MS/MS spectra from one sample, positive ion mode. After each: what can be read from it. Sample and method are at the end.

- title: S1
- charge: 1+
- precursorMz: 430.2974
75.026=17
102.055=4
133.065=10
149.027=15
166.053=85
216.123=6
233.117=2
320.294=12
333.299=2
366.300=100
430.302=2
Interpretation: Ion C23H44NO4S+, likely [M+H]+ of C23H43NO4S; structure open. Estimated probability 0.95. It comes off at 5.6 min.

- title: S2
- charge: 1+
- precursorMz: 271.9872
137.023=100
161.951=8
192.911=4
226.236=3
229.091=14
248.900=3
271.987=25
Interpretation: Main product ions: 161.951 C5H2Cl2NO+, 137.023 C7H5O3+. Composition C11H8Cl2NO3+; not identified further. Estimated probability 0.99. It comes off at 3.2 min.

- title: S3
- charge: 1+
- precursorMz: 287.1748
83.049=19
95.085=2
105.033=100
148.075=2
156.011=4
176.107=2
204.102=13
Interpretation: Best ion formula, uncertain: C17H23N2O2+. Estimated probability 0.60. It comes off at 4.9 min.

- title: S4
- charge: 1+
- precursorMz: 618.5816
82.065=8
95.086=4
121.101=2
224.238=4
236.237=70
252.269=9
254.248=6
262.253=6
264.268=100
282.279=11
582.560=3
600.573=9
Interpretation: Cer 40:3;O2, C40H75NO3, [M+H]+; ceramide by its class-specific fragments. It comes off at 9.2 min.

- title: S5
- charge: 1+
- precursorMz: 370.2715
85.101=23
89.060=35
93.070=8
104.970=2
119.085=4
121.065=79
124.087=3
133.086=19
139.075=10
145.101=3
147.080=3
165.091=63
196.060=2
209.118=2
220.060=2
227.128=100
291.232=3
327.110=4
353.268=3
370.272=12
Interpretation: Composition C22H37NNaO2+; not identified further. This ion alone may not settle the call. Estimated probability 0.93. It comes off at 5.7 min.

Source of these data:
Species: Homo sapiens
Mass spectrometer: Q Exactive
Preparation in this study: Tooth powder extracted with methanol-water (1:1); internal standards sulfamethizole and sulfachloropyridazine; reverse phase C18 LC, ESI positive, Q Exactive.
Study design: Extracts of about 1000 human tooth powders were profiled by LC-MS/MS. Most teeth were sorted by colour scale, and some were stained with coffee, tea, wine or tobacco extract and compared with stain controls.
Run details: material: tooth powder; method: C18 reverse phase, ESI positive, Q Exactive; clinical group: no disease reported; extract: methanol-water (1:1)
Title: phase2 1000 teeth
